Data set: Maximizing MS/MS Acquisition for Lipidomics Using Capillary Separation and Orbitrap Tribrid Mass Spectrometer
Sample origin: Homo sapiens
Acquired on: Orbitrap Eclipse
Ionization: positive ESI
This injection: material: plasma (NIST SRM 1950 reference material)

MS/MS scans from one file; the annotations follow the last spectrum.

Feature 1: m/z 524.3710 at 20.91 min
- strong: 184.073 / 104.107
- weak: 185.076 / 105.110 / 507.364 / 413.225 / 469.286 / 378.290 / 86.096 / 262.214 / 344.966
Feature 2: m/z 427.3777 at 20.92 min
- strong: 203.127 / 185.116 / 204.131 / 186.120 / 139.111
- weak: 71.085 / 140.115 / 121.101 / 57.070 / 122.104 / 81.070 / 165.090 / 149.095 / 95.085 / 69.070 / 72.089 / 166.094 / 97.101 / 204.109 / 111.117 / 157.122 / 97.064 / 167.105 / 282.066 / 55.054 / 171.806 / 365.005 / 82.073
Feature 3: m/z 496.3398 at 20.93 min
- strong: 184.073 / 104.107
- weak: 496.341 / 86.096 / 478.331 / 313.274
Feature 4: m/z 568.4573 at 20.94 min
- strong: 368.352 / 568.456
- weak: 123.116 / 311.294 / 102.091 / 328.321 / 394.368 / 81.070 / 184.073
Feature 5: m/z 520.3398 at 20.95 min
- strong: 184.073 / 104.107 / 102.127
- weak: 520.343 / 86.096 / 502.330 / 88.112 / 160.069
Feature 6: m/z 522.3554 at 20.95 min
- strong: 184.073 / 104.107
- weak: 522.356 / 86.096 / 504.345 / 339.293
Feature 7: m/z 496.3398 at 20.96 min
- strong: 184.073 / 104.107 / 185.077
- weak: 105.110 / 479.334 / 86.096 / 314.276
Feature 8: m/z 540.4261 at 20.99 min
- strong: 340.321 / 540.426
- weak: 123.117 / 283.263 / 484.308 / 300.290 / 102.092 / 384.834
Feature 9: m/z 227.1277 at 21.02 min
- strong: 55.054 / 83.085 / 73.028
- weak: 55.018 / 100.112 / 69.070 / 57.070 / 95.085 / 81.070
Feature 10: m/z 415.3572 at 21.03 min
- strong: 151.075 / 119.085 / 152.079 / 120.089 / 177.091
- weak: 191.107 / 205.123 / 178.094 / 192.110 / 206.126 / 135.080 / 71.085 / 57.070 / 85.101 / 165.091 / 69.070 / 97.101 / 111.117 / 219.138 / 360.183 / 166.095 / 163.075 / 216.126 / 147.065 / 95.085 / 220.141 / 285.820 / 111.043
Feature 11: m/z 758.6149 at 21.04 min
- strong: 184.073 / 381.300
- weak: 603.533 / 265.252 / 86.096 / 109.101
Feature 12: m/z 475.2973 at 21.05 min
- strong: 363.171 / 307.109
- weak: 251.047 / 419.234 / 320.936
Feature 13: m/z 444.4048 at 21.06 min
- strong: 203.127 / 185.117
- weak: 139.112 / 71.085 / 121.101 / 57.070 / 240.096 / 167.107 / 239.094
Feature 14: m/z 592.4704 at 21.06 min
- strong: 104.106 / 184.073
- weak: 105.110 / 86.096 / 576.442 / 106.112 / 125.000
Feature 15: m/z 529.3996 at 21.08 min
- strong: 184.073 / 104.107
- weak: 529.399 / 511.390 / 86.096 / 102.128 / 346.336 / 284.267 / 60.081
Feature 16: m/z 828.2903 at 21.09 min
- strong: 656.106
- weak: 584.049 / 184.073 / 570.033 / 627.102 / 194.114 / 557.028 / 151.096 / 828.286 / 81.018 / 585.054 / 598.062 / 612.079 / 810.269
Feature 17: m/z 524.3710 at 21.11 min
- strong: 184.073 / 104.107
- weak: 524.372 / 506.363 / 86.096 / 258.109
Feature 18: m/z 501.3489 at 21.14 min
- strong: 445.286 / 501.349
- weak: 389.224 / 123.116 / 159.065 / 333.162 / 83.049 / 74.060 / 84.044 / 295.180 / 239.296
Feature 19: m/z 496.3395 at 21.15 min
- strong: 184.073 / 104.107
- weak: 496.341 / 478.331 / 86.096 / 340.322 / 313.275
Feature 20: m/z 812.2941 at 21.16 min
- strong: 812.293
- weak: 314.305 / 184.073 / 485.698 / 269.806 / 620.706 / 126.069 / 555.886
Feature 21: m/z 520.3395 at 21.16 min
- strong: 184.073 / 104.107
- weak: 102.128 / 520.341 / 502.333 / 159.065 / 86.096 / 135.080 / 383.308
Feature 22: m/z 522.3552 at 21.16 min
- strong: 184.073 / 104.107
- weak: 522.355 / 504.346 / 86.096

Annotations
1 (524.3710): Fragments are those of a lysophosphatidylcholine. Mass fits LPC 18:0, C26H54NO7P, as [M+H]+. Branching and the place of the chain on the backbone are not determined.
Peaks:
- m/z 184.073 C5H15NO4P+
- m/z 104.107 C5H14NO+
2 (427.3777): C26H51O4+; most likely C26H50O4 as [M+H]+. No structure assigned. Class: Fatty Acyls.
Peaks:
- m/z 203.127 C10H19O4+
- m/z 185.116 C10H17O3+
- m/z 165.090 C10H13O2+
- m/z 149.095 C10H13O+
- m/z 139.111 C9H15O+
- m/z 121.101 C9H13+
- m/z 95.085 C7H11+
- m/z 81.070 C6H9+
- m/z 71.085 C5H11+
- m/z 69.070 C5H9+
- m/z 57.070 C4H9+
Possible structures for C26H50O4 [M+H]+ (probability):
- bis (2ethylhexyl) sebacate, CCCCC(CC)COC(=O)CCCCCCCCC(=O)OCC(CC)CCCC, p=0.10
- Dioctyl sebacate, CCCCCCCCOC(=O)CCCCCCCCC(=O)OCCCCCCCC, p=0.10
- bis(6-methylheptyl) decanedioate, CC(C)CCCCCOC(=O)CCCCCCCCC(=O)OCCCCCC(C)C, p=0.03
- something else, p=0.77
3 (496.3398): lysophosphatidylcholine; LPC 16:0; C24H50NO7P; [M+H]+.
Peaks:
- m/z 496.341 precursor
- m/z 184.073 C5H15NO4P+
- m/z 104.107 C5H14NO+
- m/z 86.096 C5H12N+
4 (568.4573): Tentative composition C33H62NO6+.
Peaks:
- m/z 568.456 precursor
- m/z 368.352 C23H46NO2+
- m/z 311.294 C20H39O2+
- m/z 123.116 C9H15+
- m/z 102.091 C5H12NO+
5 (520.3398): Level 3: LPC 18:2 | C26H50NO7P | [M+H]+. Double-bond position and branching are not determined.
Peaks:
- m/z 520.343 precursor
- m/z 184.073 C5H15NO4P+
- m/z 104.107 C5H14NO+
- m/z 102.127 C6H16N+
- m/z 86.096 C5H12N+
6 (522.3554): [M+H]+ of LPC 18:1, C26H52NO7P (rule-based lipid annotation).
Peaks:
- m/z 522.356 precursor
- m/z 184.073 C5H15NO4P+
- m/z 104.107 C5H14NO+
- m/z 86.096 C5H12N+
7 (496.3398): LPC 16:0, C24H50NO7P, [M+H]+; lysophosphatidylcholine by its class-specific fragments. The spectrum gives chain length, not branching or attachment site.
Peaks:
- m/z 184.073 C5H15NO4P+
- m/z 104.107 C5H14NO+
- m/z 86.096 C5H12N+
8 (540.4261): C31H58NO6+; most likely C31H57NO6 as [M+H]+. No structure assigned. Class: Fatty Acyls.
Peaks:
- m/z 540.426 precursor
- m/z 340.321 C21H42NO2+
- m/z 300.290 C18H38NO2+
- m/z 283.263 C18H35O2+
- m/z 123.117 C9H15+
Possible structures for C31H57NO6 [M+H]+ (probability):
- CCCCCCCCCCCCCCCC(=O)OCCN1C(C)(C)CC(OC(=O)CCC(=O)O)CC1(C)C (in silico), p=0.22
- something else, p=0.78
9 (227.1277): Composition C12H19O4+; not identified further.
Peaks:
- m/z 83.085 C6H11+
- m/z 73.028 C3H5O2+
- m/z 69.070 C5H9+
- m/z 55.054 C4H7+
- m/z 55.018 C3H3O+
10 (415.3572): Composition C28H47O2+; not identified further.
Peaks:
- m/z 205.123 C13H17O2+
- m/z 191.107 C12H15O2+
- m/z 177.091 C11H13O2+
- m/z 151.075 C9H11O2+
- m/z 135.080 C9H11O+
- m/z 119.085 C9H11+
- m/z 85.101 C6H13+
- m/z 71.085 C5H11+
- m/z 57.070 C4H9+
Possible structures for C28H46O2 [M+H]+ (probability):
- CC(C)=CCCC(C)CCCC(C)CCCC1(C)CCc2cc(O)c(C)c(C)c2O1, p=0.23
- CC(=CCCC1(C)CCc2c(C)c(O)cc(C)c2O1)CCCC(C)CCCC(C)C, p=0.16
- CC(=CCC1=C(C)C(=O)C=C(C)C1=O)CCCC(C)CCCC(C)CCCC(C)C, p=0.03
- something else, p=0.58
11 (758.6149): Not annotated.
12 (475.2973): C28H44O4P+; most likely C28H43O4P as [M+H]+. No structure assigned.
Peaks:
- m/z 419.234 C24H36O4P+ loss of C4H8
- m/z 363.171 C20H28O4P+
- m/z 307.109 C16H20O4P+
- m/z 251.047 C12H12O4P+
Possible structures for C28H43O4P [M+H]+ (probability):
- bis(2,4-ditert-butylphenyl) hydrogen phosphate, CC(C)(C)c1ccc(OP(=O)(O)Oc2ccc(C(C)(C)C)cc2C(C)(C)C)c(C(C)(C)C)c1, p=0.36
- something else, p=0.64
13 (444.4048): Composition C26H54NO4+; not identified further. Class: Fatty Acyls.
Peaks:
- m/z 203.127 C10H19O4+
- m/z 185.117 C10H17O3+
- m/z 139.112 C9H15O+
- m/z 121.101 C9H13+
- m/z 71.085 C5H11+
- m/z 57.070 C4H9+
14 (592.4704): Lipid LPC O-24:1 (C32H66NO6P, [M+H]+); chains and positions are not fixed.
Peaks:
- m/z 184.073 C5H15NO4P+
- m/z 104.106 C5H14NO+
- m/z 86.096 C5H12N+
15 (529.3996): Level 4: C32H53N2O4+.
Peaks:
- m/z 529.399 precursor
- m/z 511.390 C32H51N2O3+ loss of H2O
- m/z 184.073 C9H12O4+•
- m/z 104.107 C5H14NO+
16 (828.2903): Unassigned.
17 (524.3710): lysophosphatidylcholine; LPC 18:0; C26H54NO7P; [M+H]+. The spectrum gives chain length, not branching or attachment site.
Peaks:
- m/z 524.372 precursor
- m/z 184.073 C5H15NO4P+
- m/z 104.107 C5H14NO+
18 (501.3489): C31H50O3P+; most likely C31H49O3P as [M+H]+. No structure assigned. Class: Benzene and substituted derivatives.
Peaks:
- m/z 501.349 precursor
- m/z 445.286 C27H42O3P+ loss of C4H8
- m/z 389.224 C23H34O3P+
- m/z 123.116 C9H15+
19 (496.3395): Lipid: LPC 16:0 (C24H50NO7P, [M+H]+). The spectrum gives chain length, not branching or attachment site.
Peaks:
- m/z 496.341 precursor
- m/z 184.073 C5H15NO4P+
- m/z 104.107 C5H14NO+
- m/z 86.096 C5H12N+
20 (812.2941): Unknown.
21 (520.3395): Level 3: LPC 18:2 | C26H50NO7P | [M+H]+. Double-bond position and branching are not determined.
Peaks:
- m/z 520.341 precursor
- m/z 184.073 C5H15NO4P+
- m/z 159.065 C7H11O4+
- m/z 104.107 C5H14NO+
- m/z 102.128 C6H16N+
22 (522.3552): lysophosphatidylcholine; LPC 18:1; C26H52NO7P; [M+H]+. The chain is known only by its carbons and double bonds.
Peaks:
- m/z 522.355 precursor
- m/z 184.073 C5H15NO4P+
- m/z 104.107 C5H14NO+
- m/z 86.096 C5H12N+
